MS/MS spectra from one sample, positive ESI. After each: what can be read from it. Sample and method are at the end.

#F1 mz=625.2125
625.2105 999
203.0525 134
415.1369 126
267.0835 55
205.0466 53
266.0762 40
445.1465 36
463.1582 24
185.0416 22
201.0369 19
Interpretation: C27H38NaO15+; most likely C27H38O15 as [M+Na]+. No structure assigned. tR 2.0 min.
Peak formulas, by exact mass: 185.0416 = C6H10NaO5+; 201.0369 = C6H10NaO6+; 203.0525 = C6H12NaO6+; 205.0466 = C9H10NaO4+; 266.0762 = C11H15NaO6+•; 267.0835 = C11H16NaO6+; 415.1369 = C20H24NaO8+; 445.1465 = C21H26NaO9+; 463.1582 = C21H28NaO10+; 625.2105 = C27H38NaO15+ (precursor)
Chance of each structure for C27H38O15 [M+Na]+: 0.16 COc1cc(C(OC2OC(CO)C(O)C(O)C2O)C(CO)Oc2c(OC)cc(C(O)C(O)CO)cc2OC)ccc1O (in silico); 0.84 none of these

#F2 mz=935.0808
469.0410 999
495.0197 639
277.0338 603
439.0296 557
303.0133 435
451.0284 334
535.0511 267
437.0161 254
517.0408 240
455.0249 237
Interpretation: C41H27O26+; most likely C41H26O26 as [M+H]+. No structure assigned. Likely class: Tannins. tR 2.0 min.
Peak formulas, by exact mass: 277.0338 = C13H9O7+; 439.0296 = C21H11O11+; 455.0249 = C21H11O12+; 469.0410 = C22H13O12+; 535.0511 = C26H15O13+
Chance of each structure for C41H26O26 [M+H]+: 0.48 Castalagin, O=C1OCC2OC(=O)c3cc(O)c(O)c(O)c3-c3c(O)c(O)c(O)c4c3C(=O)OC(C2OC(=O)c2cc(O)c(O)c(O)c2-c2c1cc(O)c(O)c2O)C1OC(=O)c2c-4c(O)c(O)c(O)c2C1O; 0.06 O=C1OCC2OC(=O)c3cc(O)c(O)c(O)c3-c3c(O)c(O)c(O)c4c3C(=O)OC(C2OC(=O)c2cc(O)c(O)c(O)c2-c2cc1c(O)c(O)c2O)C1OC(=O)c2c-4c(O)c(O)c(O)c2C1O; 0.04 O=C1OC2C(COC(=O)c3cc(O)c(O)c(O)c3-c3cc1c(O)c(O)c3O)OC(=O)c1cc(O)c(O)c(O)c1-c1c(O)c(O)c(O)c3c1C(=O)OC2C1OC(=O)c2c-3c(O)c(O)c(O)c2C1O; 0.42 none of these

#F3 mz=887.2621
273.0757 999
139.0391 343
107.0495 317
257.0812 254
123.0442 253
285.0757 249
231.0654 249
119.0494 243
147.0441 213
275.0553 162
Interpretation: Ion formula C42H47O21+; adduct and structure open. Likely class: Flavonoids. tR 2.0 min.
Peak formulas, by exact mass: 107.0495 = C7H7O+; 119.0494 = C8H7O+; 123.0442 = C7H7O2+; 139.0391 = C7H7O3+; 147.0441 = C9H7O2+; 231.0654 = C13H11O4+; 257.0812 = C15H13O4+; 273.0757 = C15H13O5+; 275.0553 = C14H11O6+; 285.0757 = C16H13O5+

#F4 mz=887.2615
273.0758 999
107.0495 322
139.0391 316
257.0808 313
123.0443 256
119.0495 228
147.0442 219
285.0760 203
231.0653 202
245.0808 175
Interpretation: Ion formula C42H47O21+; adduct and structure open. Likely class: Flavonoids. tR 3.5 min.
Peak formulas, by exact mass: 107.0495 = C7H7O+; 119.0495 = C8H7O+; 123.0443 = C7H7O2+; 139.0391 = C7H7O3+; 147.0442 = C9H7O2+; 231.0653 = C13H11O4+; 245.0808 = C14H13O4+; 257.0808 = C15H13O4+; 273.0758 = C15H13O5+; 285.0760 = C16H13O5+

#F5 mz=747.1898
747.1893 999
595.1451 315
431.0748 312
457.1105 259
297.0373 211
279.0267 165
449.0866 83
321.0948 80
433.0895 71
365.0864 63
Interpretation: C36H36NaO16+; most likely C36H36O16 as [M+Na]+. No structure assigned. Likely class: Flavonoids. tR 3.7 min.
Peak formulas, by exact mass: 279.0267 = C14H8NaO5+; 297.0373 = C14H10NaO6+; 321.0948 = C14H18NaO7+; 433.0895 = C22H18NaO8+; 457.1105 = C21H22NaO10+; 747.1893 = C36H36NaO16+ (precursor)
Chance of each structure for C36H36O16 [M+Na]+: 0.10 CC1OC(OC2C(c3ccc(O)c(O)c3)Oc3cc(O)cc(O)c3C2c2c(O)cc(O)c3c2OC(c2ccc(O)c(O)c2)C(O)C3)C(O)C(O)C1O; 0.90 none of these

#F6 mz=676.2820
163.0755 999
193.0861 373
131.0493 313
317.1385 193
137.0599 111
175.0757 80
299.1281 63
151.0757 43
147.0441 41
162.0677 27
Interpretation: C30H46NO16+; most likely C30H42O16 as [M+NH4]+. No structure assigned. tR 3.9 min.
Peak formulas, by exact mass: 131.0493 = C9H7O+; 137.0599 = C8H9O2+; 147.0441 = C9H7O2+; 151.0757 = C9H11O2+; 163.0755 = C10H11O2+; 175.0757 = C11H11O2+; 193.0861 = C11H13O3+; 299.1281 = C18H19O4+; 317.1385 = C18H21O5+

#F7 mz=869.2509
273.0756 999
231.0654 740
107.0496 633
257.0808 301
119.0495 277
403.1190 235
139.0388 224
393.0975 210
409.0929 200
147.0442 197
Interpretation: C42H45O20+; most likely C42H44O20 as [M+H]+. No structure assigned. tR 3.9 min.
Peak formulas, by exact mass: 107.0496 = C7H7O+; 119.0495 = C8H7O+; 139.0388 = C7H7O3+; 147.0442 = C9H7O2+; 231.0654 = C13H11O4+; 257.0808 = C15H13O4+; 273.0756 = C15H13O5+; 393.0975 = C22H17O7+; 403.1190 = C24H19O6+; 409.0929 = C22H17O8+

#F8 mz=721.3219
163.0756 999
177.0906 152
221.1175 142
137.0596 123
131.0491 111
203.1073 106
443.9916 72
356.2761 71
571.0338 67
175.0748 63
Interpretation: Ion formula C40H49O12+; adduct and structure open. tR 4.1 min.
Peak formulas, by exact mass: 131.0491 = C9H7O+; 137.0596 = C8H9O2+; 163.0756 = C10H11O2+; 175.0748 = C11H11O2+; 177.0906 = C11H13O2+; 203.1073 = C13H15O2+; 221.1175 = C13H17O3+
Chance of each structure: 0.12 Dihydrodehydrodiconiferyl alcohol, COc1cc(C2Oc3c(OC)cc(CCCO)cc3C2CO)ccc1O as [2M+H]+; 0.08 COc1cc(CC(CO)C(COCC2C(c3ccc(O)c(OC)c3)OC(c3ccc(O)c(OC)c3)C2CO)Cc2ccc(O)c(OC)c2)ccc1O as [M+H]+; 0.80 none of these

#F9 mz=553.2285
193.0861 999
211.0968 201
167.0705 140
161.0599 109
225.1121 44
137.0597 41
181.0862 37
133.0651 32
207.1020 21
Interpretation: Ion formula C27H37O12+; adduct and structure open. tR 4.6 min.
Peak formulas, by exact mass: 137.0597 = C8H9O2+; 161.0599 = C10H9O2+; 167.0705 = C9H11O3+; 193.0861 = C11H13O3+; 211.0968 = C11H15O4+; 225.1121 = C12H17O4+

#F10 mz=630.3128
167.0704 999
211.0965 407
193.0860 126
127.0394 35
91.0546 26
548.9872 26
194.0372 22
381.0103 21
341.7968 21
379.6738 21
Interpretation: C30H48NO13+; most likely C30H44O13 as [M+NH4]+. No structure assigned. tR 4.7 min.
Peak formulas, by exact mass: 167.0704 = C9H11O3+; 193.0860 = C11H13O3+; 211.0965 = C11H15O4+

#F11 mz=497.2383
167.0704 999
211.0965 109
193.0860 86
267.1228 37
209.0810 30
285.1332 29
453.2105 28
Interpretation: Ion formula C25H37O10+; adduct and structure open. tR 4.8 min.
Peak formulas, by exact mass: 167.0704 = C9H11O3+; 193.0860 = C11H13O3+; 211.0965 = C11H15O4+

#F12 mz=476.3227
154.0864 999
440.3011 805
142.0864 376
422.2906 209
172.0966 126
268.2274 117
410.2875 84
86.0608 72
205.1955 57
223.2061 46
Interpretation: C24H46NO8+; most likely C24H45NO8 as [M+H]+. No structure assigned. tR 5.2 min.
Peak formulas, by exact mass: 86.0608 = C4H8NO+; 142.0864 = C7H12NO2+; 154.0864 = C8H12NO2+; 172.0966 = C8H14NO3+; 205.1955 = C15H25+; 223.2061 = C15H27O+; 268.2274 = C16H30NO2+; 422.2906 = C24H40NO5+; 440.3011 = C24H42NO6+

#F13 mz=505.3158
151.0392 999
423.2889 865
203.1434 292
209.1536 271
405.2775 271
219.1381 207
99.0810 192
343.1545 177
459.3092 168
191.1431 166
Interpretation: C29H45O7+; most likely C29H44O7 as [M+H]+. No structure assigned. tR 5.3 min.
Peak formulas, by exact mass: 99.0810 = C6H11O+; 151.0392 = C8H7O3+; 191.1431 = C13H19O+; 203.1434 = C14H19O+; 209.1536 = C13H21O2+; 219.1381 = C14H19O2+; 405.2775 = C28H37O2+; 423.2889 = C28H39O3+; 459.3092 = C28H43O5+
Chance of each structure for C29H44O7 [M+H]+: 0.04 CC1(C)CC(O)C23CCC4C5(C)CCC6C(C)(CC(O)C(O)C6(C)C(=O)O)C5CCC4(OC2=O)C3C1; 0.04 CC1(C)CCC2(C(=O)O)CCC3(C)C(=CCC4C3CCC3C4(C)CC(O)C(O)C3(C)C(=O)O)C2C1O; 0.03 CC1(CO)C(O)C(O)CC2(C)C1CCC1(C)C2CC=C2C3CC(C(=O)O)CCC3(C(=O)O)CCC21C; 0.89 none of these

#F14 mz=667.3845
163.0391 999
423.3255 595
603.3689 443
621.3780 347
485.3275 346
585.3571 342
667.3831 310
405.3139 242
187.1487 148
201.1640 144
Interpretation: C39H55O9+; most likely C39H54O9 as [M+H]+. No structure assigned. tR 5.4 min.
Peak formulas, by exact mass: 163.0391 = C9H7O3+; 187.1487 = C14H19+; 201.1640 = C15H21+; 405.3139 = C29H41O+; 423.3255 = C29H43O2+; 485.3275 = C30H45O5+; 585.3571 = C38H49O5+; 603.3689 = C38H51O6+; 621.3780 = C38H53O7+; 667.3831 = C39H55O9+ (precursor)

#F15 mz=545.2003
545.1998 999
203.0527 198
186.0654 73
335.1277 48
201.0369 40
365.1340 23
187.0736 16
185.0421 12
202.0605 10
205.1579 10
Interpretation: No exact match. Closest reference: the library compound, COc1ccc(C(OC2OC(CO)C(O)C(O)C2O)C(CO)Oc2ccc(C=CCO)cc2OC)cc1O ([M+Na]+ 561.1942), shifted by -15.9949 (-O). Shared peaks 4, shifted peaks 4. Ion C26H34NaO11+, neutral C26H34O11. The link is tentative. tR 5.6 min.
Peak formulas, by exact mass: 185.0421 = C6H10NaO5+; 186.0654 = C10H11NaO2+•; 201.0369 = C6H10NaO6+; 203.0527 = C6H12NaO6+; 545.1998 = C26H34NaO11+ (precursor)

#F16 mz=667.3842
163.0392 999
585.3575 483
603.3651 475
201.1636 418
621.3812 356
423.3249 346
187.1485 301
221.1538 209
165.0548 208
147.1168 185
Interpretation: C39H55O9+; most likely C39H54O9 as [M+H]+. No structure assigned. tR 5.8 min.
Peak formulas, by exact mass: 147.1168 = C11H15+; 163.0392 = C9H7O3+; 165.0548 = C9H9O3+; 187.1485 = C14H19+; 201.1636 = C15H21+; 221.1538 = C14H21O2+; 423.3249 = C29H43O2+; 585.3575 = C38H49O5+; 621.3812 = C38H53O7+

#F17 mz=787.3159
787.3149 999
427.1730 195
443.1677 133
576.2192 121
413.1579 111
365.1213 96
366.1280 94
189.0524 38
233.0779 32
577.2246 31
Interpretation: C38H52NaO16+; most likely C38H52O16 as [M+Na]+. No structure assigned. Likely class: Lignan glycosides. tR 5.8 min.
Peak formulas, by exact mass: 189.0524 = C9H10NaO3+; 233.0779 = C11H14NaO4+; 365.1213 = C16H22NaO8+; 366.1280 = C16H23NaO8+•; 413.1579 = C21H26NaO7+; 427.1730 = C22H28NaO7+; 443.1677 = C22H28NaO8+; 787.3149 = C38H52NaO16+ (precursor)

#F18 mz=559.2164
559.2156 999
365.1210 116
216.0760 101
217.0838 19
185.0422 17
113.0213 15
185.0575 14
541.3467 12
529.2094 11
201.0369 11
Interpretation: C27H36NaO11+; most likely C27H36O11 as [M+Na]+. No structure assigned. tR 6.1 min.
Peak formulas, by exact mass: 113.0213 = C3H6NaO3+; 185.0422 = C6H10NaO5+; 185.0575 = C10H10NaO2+; 201.0369 = C6H10NaO6+; 216.0760 = C11H13NaO3+•; 217.0838 = C11H14NaO3+; 365.1210 = C16H22NaO8+; 559.2156 = C27H36NaO11+ (precursor)
Chance of each structure for C27H36O11 [M+Na]+: 0.13 C=CCc1cc(OC)c(OC(C)C(O)c2ccc(OC3OC(CO)C(O)C(O)C3O)c(OC)c2)c(OC)c1 (in silico); 0.03 C=CCc1cc(OC)c(OC(C)C(OC2OC(CO)C(O)C(O)C2O)c2ccc(O)c(OC)c2)c(OC)c1 (in silico); 0.84 none of these

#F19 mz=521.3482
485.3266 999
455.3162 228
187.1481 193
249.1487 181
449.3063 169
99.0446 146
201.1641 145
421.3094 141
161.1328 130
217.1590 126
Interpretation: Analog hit: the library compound | CC1(C)CCC2(C(=O)OC3OC(CO)C(O)C(O)C3O)CCC3(C)C(=CCC4C5(C)CC(O)C(O)C(CO)(CO)C5CCC43C)C2C1O | [M+H]+ | delta -162.0528 | -C6H10O5. (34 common, 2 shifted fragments) Likely C30H48O7, observed as [M+H]+. Probably a hexose removed; the site is not known. The formula is firmer than the structure. tR 6.2 min.
Peak formulas, by exact mass: 161.1328 = C12H17+; 187.1481 = C14H19+; 201.1641 = C15H21+; 217.1590 = C15H21O+; 249.1487 = C15H21O3+; 421.3094 = C29H41O2+; 449.3063 = C30H41O3+; 455.3162 = C29H43O4+; 485.3266 = C30H45O5+

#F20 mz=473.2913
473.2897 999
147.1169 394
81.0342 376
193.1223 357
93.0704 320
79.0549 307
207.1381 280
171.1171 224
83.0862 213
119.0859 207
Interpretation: Ion formula C28H41O6+; adduct and structure open. tR 6.4 min.
Peak formulas, by exact mass: 79.0549 = C6H7+; 81.0342 = C5H5O+; 83.0862 = C6H11+; 93.0704 = C7H9+; 119.0859 = C9H11+; 147.1169 = C11H15+; 171.1171 = C13H15+; 193.1223 = C12H17O2+; 207.1381 = C13H19O2+; 473.2897 = C28H41O6+ (precursor)

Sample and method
Species: Quercus muehlenbergii
Mass spectrometer: Orbitrap Fusion
Material: leaf
Setting: botanical garden, adult live plants
Title: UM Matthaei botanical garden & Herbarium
